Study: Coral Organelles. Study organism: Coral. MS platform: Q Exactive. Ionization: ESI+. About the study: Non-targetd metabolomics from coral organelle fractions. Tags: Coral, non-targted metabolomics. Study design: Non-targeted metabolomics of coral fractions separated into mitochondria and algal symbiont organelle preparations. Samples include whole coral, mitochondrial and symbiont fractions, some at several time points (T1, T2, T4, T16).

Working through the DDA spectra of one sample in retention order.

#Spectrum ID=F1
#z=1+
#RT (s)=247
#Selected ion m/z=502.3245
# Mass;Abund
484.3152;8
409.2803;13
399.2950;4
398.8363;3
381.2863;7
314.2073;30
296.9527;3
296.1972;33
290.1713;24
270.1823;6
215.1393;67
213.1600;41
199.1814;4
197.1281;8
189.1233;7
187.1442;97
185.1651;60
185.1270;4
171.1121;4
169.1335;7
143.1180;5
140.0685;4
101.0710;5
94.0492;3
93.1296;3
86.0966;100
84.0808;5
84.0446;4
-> C23H44N5O7+; most likely C23H43N5O7 as [M+H]+. No structure assigned. Confidence 0.99.

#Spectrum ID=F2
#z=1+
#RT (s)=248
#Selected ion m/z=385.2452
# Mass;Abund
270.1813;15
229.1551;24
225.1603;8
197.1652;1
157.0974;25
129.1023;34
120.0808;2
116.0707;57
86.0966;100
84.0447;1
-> C18H33N4O5+; most likely C18H32N4O5 as [M+H]+. No structure assigned. Confidence 0.94.

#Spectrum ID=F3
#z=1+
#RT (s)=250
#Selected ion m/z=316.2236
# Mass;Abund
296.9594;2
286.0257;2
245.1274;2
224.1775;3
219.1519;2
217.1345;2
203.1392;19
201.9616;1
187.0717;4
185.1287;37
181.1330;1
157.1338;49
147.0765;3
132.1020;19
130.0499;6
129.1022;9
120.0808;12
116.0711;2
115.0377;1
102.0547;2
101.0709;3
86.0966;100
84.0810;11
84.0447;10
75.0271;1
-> Assigned ions: 157.1338 C8H17N2O+, 86.0966 C5H12N+. C15H30N3O4+; most likely C15H29N3O4 as [M+H]+. No structure assigned. Confidence 0.97.
Ranked candidates for C15H29N3O4 [M+H]+: 0.13 Leu-Ala-Leu, CC(C)CC(N)C(=O)NC(C)C(=O)NC(CC(C)C)C(=O)O | 0.87 other

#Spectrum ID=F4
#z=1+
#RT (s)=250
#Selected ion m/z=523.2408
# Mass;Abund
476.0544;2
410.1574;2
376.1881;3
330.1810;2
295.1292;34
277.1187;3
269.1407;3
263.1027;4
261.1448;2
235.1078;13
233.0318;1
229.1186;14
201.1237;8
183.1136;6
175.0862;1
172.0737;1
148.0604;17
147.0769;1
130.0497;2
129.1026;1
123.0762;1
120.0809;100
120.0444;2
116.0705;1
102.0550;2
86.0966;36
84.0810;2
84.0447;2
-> C24H35N4O9+; most likely C24H34N4O9 as [M+H]+. No structure assigned. Class: Polypeptides. Confidence 0.99.
Ranked candidates for C24H34N4O9 [M+H]+: 0.15 CC(C)CC(N)C(=O)NC(CC(=O)O)C(=O)NC(Cc1ccccc1)C(=O)NC(CCC(=O)O)C(=O)O (in silico) | 0.03 CCC(C)C(N)C(=O)NC(CC(=O)O)C(=O)NC(Cc1ccccc1)C(=O)NC(CCC(=O)O)C(=O)O (in silico) | 0.82 other

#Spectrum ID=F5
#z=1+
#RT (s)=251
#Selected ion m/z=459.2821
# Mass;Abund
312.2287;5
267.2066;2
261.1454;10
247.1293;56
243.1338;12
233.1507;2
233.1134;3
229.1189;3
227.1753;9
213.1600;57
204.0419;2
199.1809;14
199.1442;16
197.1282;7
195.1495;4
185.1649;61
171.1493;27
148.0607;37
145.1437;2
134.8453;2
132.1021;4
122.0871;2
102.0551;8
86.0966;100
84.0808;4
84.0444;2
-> C21H39N4O7+; most likely C21H38N4O7 as [M+H]+. No structure assigned. Confidence 0.97.

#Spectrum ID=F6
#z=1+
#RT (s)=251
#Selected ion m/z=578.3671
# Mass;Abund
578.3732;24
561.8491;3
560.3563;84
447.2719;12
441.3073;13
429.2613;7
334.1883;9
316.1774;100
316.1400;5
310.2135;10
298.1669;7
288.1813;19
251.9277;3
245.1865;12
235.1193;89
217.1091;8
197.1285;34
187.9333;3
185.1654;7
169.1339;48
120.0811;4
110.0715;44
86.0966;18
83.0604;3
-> C28H48N7O6+; most likely C28H47N7O6 as [M+H]+. No structure assigned. Confidence 0.98.

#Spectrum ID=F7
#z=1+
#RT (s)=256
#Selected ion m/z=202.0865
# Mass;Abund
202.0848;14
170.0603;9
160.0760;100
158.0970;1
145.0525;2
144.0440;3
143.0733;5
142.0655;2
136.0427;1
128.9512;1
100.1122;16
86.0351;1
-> Peaks explained: 170.0603 C11H8NO+, 160.0760 C10H10NO+. The ion is C12H12NO2+. Class: Indoles and derivatives. Confidence 1.00.

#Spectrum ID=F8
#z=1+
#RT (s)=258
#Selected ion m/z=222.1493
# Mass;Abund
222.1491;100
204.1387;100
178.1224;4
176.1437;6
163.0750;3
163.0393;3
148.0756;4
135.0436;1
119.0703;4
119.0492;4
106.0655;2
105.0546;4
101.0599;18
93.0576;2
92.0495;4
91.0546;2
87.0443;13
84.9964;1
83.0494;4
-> The ion is C13H20NO2+. Confidence 1.00.

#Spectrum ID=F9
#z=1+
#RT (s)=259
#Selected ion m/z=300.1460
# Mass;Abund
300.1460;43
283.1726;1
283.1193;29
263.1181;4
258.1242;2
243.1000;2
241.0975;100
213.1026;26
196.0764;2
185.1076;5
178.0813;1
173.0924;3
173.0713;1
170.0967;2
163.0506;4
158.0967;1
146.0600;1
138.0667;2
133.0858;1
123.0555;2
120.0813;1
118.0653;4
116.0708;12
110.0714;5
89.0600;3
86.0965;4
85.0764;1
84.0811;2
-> C15H18N5O2+; most likely C15H17N5O2 as [M+H]+. No structure assigned. Confidence 0.74.
Ranked candidates for C15H17N5O2 [M+H]+: 0.11 N=C(N)NCCC=c1[nH]c(=O)c(=Cc2ccccc2)[nH]c1=O (in silico) | 0.05 NC(N)=NCCC=C1NC(=O)N(C=Cc2ccccc2)C1=O | 0.84 other

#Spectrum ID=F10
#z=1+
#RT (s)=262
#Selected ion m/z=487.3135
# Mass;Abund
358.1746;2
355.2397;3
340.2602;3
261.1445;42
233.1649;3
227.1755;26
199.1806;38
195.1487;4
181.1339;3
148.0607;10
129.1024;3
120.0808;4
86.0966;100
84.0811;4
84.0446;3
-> The ion is C23H43N4O7+. Confidence 0.99.

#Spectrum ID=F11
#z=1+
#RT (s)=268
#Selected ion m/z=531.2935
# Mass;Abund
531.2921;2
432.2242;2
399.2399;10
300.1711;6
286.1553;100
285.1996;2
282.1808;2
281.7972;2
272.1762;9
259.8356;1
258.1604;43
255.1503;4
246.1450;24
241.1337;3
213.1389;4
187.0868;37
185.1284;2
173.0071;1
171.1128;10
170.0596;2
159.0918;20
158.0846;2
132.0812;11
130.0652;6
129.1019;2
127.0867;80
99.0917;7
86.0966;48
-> C26H39N6O6+; most likely C26H38N6O6 as [M+H]+. No structure assigned. Class: Polypeptides. Confidence 1.00.

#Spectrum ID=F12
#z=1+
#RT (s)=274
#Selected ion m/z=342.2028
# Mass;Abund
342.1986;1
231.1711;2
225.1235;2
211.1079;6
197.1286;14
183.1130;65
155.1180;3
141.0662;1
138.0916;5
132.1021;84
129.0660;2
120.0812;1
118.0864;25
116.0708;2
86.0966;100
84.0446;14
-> C16H28N3O5+; most likely C16H27N3O5 as [M+H]+. No structure assigned. Class: Carboxylic acids and derivatives. Confidence 0.82.
Ranked candidates for C16H27N3O5 [M+H]+: 0.09 CC(C)CC(NC(=O)C(NC(=O)C1CCC(=O)N1)C(C)C)C(=O)O (in silico) | 0.04 CCC(C)C(NC(=O)C(NC(=O)C1CCC(=O)N1)C(C)C)C(=O)O (in silico) | 0.87 other

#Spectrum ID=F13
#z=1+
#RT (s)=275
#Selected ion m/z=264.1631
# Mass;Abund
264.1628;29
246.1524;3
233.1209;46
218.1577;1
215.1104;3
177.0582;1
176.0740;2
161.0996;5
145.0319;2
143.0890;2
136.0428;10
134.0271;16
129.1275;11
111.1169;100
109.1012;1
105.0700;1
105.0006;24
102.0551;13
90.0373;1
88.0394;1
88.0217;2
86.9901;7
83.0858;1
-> Peaks explained: 233.1209 C11H21O3S+, 134.0271 C4H8NO2S+, 111.1169 C8H15+, 105.0006 C3H5O2S+. C12H26NO3S+; most likely C12H25NO3S as [M+H]+. No structure assigned. Class: Carboxylic acids and derivatives. Confidence 0.87.

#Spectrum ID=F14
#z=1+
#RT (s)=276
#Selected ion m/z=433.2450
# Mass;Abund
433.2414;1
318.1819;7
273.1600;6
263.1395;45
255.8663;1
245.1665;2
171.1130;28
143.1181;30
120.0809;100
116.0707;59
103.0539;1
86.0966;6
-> C22H33N4O5+; most likely C22H32N4O5 as [M+H]+. No structure assigned. Confidence 1.00.
Ranked candidates for C22H32N4O5 [M+H]+: 0.09 CC(C)CC(NC(=O)CN)C(=O)NC(Cc1ccccc1)C(=O)N1CCCC1C(=O)O (in silico) | 0.05 CCC(C)C(NC(=O)CN)C(=O)NC(Cc1ccccc1)C(=O)N1CCCC1C(=O)O (in silico) | 0.86 other

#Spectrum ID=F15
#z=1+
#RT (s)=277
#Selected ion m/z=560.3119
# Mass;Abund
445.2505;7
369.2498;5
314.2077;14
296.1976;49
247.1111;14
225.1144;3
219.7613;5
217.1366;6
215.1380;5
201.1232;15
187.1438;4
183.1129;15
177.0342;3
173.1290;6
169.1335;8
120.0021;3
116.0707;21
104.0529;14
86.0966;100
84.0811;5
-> Main product ions: 296.1976 C15H26N3O3+, 201.1232 C9H17N2O3+, 183.1129 C9H15N2O2+, 116.0707 C5H10NO2+, 104.0529 C4H10NS+, 86.0966 C5H12N+. C25H46N5O7S+; most likely C25H45N5O7S as [M+H]+. No structure assigned. Confidence 0.95.

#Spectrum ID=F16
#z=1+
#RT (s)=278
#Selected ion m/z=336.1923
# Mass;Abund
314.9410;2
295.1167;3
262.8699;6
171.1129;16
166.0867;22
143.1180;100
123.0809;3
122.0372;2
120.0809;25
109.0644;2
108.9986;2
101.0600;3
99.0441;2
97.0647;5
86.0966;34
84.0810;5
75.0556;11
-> Fragment formulas: 166.0867 C9H12NO2+, 143.1180 C7H15N2O+, 120.0809 C8H10N+, 86.0966 C5H12N+. C17H26N3O4+; most likely C17H25N3O4 as [M+H]+. No structure assigned. Confidence 0.98.
Ranked candidates for C17H25N3O4 [M+H]+: 0.15 Gly-Leu-Phe, CC(C)CC(NC(=O)CN)C(=O)NC(Cc1ccccc1)C(=O)O | 0.05 Leu-Gly-Phe, CC(C)CC(N)C(=O)NCC(=O)NC(Cc1ccccc1)C(=O)O | 0.04 Val-Ala-Phe, CC(NC(=O)C(N)C(C)C)C(=O)NC(Cc1ccccc1)C(=O)O | 0.76 other

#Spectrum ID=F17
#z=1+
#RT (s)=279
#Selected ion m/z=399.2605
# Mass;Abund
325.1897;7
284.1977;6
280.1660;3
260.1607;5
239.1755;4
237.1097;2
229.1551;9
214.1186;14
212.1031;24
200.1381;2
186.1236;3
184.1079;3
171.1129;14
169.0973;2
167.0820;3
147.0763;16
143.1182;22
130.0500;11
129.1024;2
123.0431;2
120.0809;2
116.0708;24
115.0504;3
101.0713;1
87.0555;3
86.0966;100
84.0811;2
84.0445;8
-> C19H35N4O5+; most likely C19H34N4O5 as [M+H]+. No structure assigned. Confidence 0.99.

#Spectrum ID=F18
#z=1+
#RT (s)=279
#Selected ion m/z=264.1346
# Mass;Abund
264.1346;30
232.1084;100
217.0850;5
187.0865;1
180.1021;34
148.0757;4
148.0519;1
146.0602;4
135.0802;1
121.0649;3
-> Main product ions: 232.1084 C12H14N3O2+, 180.1021 C10H14NO2+, 148.0757 C9H10NO+, 146.0602 C9H8NO+. C13H18N3O3+; most likely C13H17N3O3 as [M+H]+. No structure assigned. Confidence 0.90.

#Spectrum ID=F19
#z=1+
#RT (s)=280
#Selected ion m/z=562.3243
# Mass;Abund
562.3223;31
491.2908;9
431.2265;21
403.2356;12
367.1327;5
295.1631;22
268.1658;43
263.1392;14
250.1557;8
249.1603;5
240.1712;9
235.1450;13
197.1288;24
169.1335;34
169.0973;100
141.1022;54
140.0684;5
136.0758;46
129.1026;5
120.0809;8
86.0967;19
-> Fragments: 169.0973 C8H13N2O2+, 141.1022 C7H13N2O+, 136.0758 C8H10NO+. C28H44N5O7+; most likely C28H43N5O7 as [M+H]+. No structure assigned. Class: Polypeptides. Confidence 0.99.

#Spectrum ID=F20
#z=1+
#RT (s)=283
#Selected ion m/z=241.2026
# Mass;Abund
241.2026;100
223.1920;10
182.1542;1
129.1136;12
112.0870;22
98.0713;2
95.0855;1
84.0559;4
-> C12H25N4O+; most likely C12H24N4O as [M+H]+. No structure assigned. Confidence 0.78.

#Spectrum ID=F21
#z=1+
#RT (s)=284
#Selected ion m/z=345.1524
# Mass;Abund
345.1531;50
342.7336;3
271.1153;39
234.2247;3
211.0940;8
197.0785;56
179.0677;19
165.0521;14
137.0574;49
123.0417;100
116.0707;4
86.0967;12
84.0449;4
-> Unassigned.

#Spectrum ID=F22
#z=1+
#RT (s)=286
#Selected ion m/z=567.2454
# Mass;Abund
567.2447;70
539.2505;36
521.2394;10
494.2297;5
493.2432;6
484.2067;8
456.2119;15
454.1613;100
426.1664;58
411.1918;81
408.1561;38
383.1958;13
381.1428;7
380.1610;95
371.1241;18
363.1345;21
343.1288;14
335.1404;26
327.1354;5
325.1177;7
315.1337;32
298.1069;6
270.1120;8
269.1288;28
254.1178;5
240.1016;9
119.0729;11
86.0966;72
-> Fragment formulas: 454.1613 C23H24N3O7+, 411.1918 C23H27N2O5+, 380.1610 C21H22N3O4+. C29H35N4O8+; most likely C29H34N4O8 as [M+H]+. No structure assigned. Confidence 0.98.
